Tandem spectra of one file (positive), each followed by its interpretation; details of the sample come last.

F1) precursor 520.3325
87.0442:8[C4H7O2+] 89.0598:100[C4H9O2+ from *CCOCCO] 131.0703:2[C6H11O3+] 133.0860:60[C6H13O3+ from *CCOCCOCCO] 134.0894:3 177.1123:15[C8H17O4+ from *CCOCCOCCOCCO] 221.1385:2[C10H21O5+ from *CCOCCOCCOCCOCCO] 503.3059:4[C22H47O12+ (NH3 lost)]
Result: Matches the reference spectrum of undecaethylene glycol. Formula C22H46O12, ion [M+NH4]+, structure OCCOCCOCCOCCOCCOCCOCCOCCOCCOCCOCCO. Class: Organooxygen compounds. RT = 172 s

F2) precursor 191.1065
79.0547:6[C6H7+ (C6H8O2 lost)] 91.0540:10[C7H7+ (C5H8O2 lost)] 105.0695:9[C8H9+ (C4H6O2 lost)] 107.0492:10[C7H7O+ (C5H8O lost)] 116.9662:7 119.0851:7[C9H11+ (C3H4O2 lost)] 131.0857:58[C10H11+ (C2H4O2 lost)] 133.0650:12[C9H9O+ (C3H6O lost)] 135.0798:10[C9H11O+ (C3H4O lost)] 139.9823:11 145.1012:46[C11H13+ (CH2O2 lost)] 149.0452:10 149.0961:46[C10H13O+ (C2H2O lost)] 163.1120:12[C11H15O+ (CO lost)] 164.1071:10 167.0556:51 167.9775:30 168.0577:11 169.0350:31 173.0962:30[C12H13O+ (H2O lost)] 191.1063:100[precursor]
Result: Composition C12H15O2+; not identified further. RT = 174 s

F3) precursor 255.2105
55.0548:1[C4H7+] 67.0547:2[C5H7+ (C14H20 lost)] 79.0545:3[C6H7+ (C13H20 lost)] 81.0702:6[C6H9+ (C13H18 lost)] 83.0857:7[C6H11+ (C13H16 lost)] 84.9599:1 91.0543:2[C7H7+ (C12H20 lost)] 93.0701:6[C7H9+ (C12H18 lost)] 95.0859:5[C7H11+ (C12H16 lost)] 105.0699:6[C8H9+ (C11H18 lost)] 107.0855:4[C8H11+ (C11H16 lost)] 109.1012:4[C8H13+ (C11H14 lost)] 117.0700:1[C9H9+ (C10H18 lost)] 119.0857:6[C9H11+ (C10H16 lost)] 121.1013:9[C9H13+ (C10H14 lost)] 131.0855:6[C10H11+ (C9H16 lost)] 133.1009:7[C10H13+ (C9H14 lost)] 135.1167:8[C10H15+ (C9H12 lost)] 143.0854:1[C11H11+ (C8H16 lost)] 145.1014:11[C11H13+ (C8H14 lost)] 147.1169:11[C11H15+ (C8H12 lost)] 159.1171:15[C12H15+ (C7H12 lost)] 161.1327:4[C12H17+ (C7H10 lost)] 171.1165:1[C13H15+ (C6H12 lost)] 173.1327:27[C13H17+ (C6H10 lost)] 175.1484:1[C13H19+ (C6H8 lost)] 185.1330:4[C14H17+ (C5H10 lost)] 187.1481:5[C14H19+ (C5H8 lost)] 199.1482:6[C15H19+ (C4H8 lost)] 204.9333:1 213.1638:3[C16H21+ (C3H6 lost)] 219.1382:1 227.1801:1[C17H23+ (C2H4 lost)] 232.9288:3 250.9389:1 255.2107:100[precursor]
Result: Composition C19H27+; not identified further. Class: Steroids and steroid derivatives. RT = 174 s

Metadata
Source: Rattus norvegicus
Instrument: Q Exactive
Preparation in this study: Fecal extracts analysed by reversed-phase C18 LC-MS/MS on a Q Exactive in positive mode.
Treatment: control diet
Setting: normal light-dark cycle
Material: feces
Title: ONR Primary - Rat - fecal
